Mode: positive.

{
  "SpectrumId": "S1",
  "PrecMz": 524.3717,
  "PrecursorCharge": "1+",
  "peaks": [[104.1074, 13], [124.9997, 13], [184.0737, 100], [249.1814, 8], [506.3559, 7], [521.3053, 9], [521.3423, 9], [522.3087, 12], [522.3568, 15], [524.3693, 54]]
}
Fragment formulas: 184.0737 C5H15NO4P+, 124.9997 C2H6O4P+, 104.1074 C5H14NO+. lysophosphatidylcholine; LPC 18:0; C26H54NO7P; [M+H]+. RT = 9.2 min

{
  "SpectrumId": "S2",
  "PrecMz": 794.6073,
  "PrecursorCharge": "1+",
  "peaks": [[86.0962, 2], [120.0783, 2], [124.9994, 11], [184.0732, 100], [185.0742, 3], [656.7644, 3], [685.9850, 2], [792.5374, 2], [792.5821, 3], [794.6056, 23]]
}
Fragments: 184.0732 C5H15NO4P+, 124.9994 C2H6O4P+. Lipid: PC O-38:5 (C46H84NO7P, [M+H]+). RT = 9.1 min

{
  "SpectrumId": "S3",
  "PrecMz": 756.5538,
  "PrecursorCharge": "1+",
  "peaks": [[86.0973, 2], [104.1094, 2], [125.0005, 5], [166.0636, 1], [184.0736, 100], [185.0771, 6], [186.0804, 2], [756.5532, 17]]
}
Peaks explained: 184.0736 C5H15NO4P+, 125.0005 C2H6O4P+. Fragments are those of a phosphatidylcholine. Mass fits PC 34:3, C42H78NO8P, as [M+H]+. RT = 8.8 min

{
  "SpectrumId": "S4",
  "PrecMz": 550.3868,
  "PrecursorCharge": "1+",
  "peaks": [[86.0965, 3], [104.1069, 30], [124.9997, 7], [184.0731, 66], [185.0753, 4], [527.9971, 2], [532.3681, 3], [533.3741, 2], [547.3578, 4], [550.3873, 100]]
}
[M+H]+ of LPC 20:1, C28H56NO7P (rule-based lipid annotation). The chain is known only by its carbons and double bonds. RT = 8.9 min

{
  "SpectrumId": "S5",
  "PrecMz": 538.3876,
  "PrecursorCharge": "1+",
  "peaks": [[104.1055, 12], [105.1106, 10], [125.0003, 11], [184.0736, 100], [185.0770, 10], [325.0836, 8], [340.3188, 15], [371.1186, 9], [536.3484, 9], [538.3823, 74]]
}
Peaks explained: 184.0736 C5H15NO4P+, 125.0003 C2H6O4P+. lysophosphatidylcholine; LPC 19:0; C27H56NO7P; [M+H]+. Branching and the place of the chain on the backbone are not determined. RT = 9.0 min

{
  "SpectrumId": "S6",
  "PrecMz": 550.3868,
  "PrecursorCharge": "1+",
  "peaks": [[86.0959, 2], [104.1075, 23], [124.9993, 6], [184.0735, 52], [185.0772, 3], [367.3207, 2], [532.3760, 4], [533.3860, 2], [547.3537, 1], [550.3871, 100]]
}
Assigned ions: 184.0735 C5H15NO4P+, 104.1075 C5H14NO+. Lipid: LPC 20:1 (C28H56NO7P, [M+H]+). RT = 8.9 min

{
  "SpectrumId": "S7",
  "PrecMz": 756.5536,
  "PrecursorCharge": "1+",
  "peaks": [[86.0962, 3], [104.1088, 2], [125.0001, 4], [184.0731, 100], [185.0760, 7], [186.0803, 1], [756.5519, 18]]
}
Level 3: PC 34:3 | C42H78NO8P | [M+H]+. RT = 8.7 min

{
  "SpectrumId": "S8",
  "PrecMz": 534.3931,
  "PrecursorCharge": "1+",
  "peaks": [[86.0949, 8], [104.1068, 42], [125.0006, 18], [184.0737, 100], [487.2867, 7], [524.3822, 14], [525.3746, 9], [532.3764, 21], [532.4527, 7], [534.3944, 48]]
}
Fragment formulas: 184.0737 C5H15NO4P+, 104.1068 C5H14NO+. The ion is C28H57NO6P+. Class: Glycerophospholipids. RT = 8.6 min

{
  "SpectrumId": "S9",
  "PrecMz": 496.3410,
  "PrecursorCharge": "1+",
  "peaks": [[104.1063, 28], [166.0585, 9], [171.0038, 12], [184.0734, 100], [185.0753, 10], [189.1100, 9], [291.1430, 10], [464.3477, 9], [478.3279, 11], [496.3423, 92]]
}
Main product ions: 478.3279 C24H49NO6P+, 184.0734 C5H15NO4P+, 104.1063 C5H14NO+. LPC 16:0, C24H50NO7P, [M+H]+; lysophosphatidylcholine by its class-specific fragments. RT = 8.8 min

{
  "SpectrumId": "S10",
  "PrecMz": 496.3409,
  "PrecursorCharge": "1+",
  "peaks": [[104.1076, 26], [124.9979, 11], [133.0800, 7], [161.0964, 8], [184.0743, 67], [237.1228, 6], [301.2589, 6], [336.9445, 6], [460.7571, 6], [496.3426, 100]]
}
Main product ions: 161.0964 C11H13O+, 104.1076 C5H14NO+. lysophosphatidylcholine; LPC 16:0; C24H50NO7P; [M+H]+. RT = 8.8 min

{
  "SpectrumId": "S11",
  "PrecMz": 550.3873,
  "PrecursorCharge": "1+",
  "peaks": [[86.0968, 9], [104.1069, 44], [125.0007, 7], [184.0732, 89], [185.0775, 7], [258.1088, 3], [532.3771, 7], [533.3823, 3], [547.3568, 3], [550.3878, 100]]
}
Main product ions: 184.0732 C5H15NO4P+, 104.1069 C5H14NO+, 86.0968 C5H12N+. [M+H]+ of LPC 20:1, C28H56NO7P (rule-based lipid annotation). RT = 8.9 min

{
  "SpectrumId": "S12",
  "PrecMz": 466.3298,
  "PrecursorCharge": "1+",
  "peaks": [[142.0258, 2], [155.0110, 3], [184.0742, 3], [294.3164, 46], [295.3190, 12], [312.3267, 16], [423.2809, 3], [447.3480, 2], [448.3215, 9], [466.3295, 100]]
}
C23H49NO6P+; most likely C23H48NO6P as [M+H]+. No structure assigned. RT = 8.9 min.
Possible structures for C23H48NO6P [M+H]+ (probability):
- CCCCCCCCC=CCCCCCCCCNCCOP(=O)(O)OCC(O)CO (in silico): 0.09
- not listed: 0.91

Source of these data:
Organism: Homo sapiens
Acquired on: maXis 4G
Preparation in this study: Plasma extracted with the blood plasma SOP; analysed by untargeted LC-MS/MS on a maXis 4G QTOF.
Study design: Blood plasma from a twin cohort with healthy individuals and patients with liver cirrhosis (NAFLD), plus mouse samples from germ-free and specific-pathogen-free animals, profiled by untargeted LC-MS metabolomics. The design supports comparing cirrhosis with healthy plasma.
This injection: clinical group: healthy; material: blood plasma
Title: Nobel twin study blood plasma
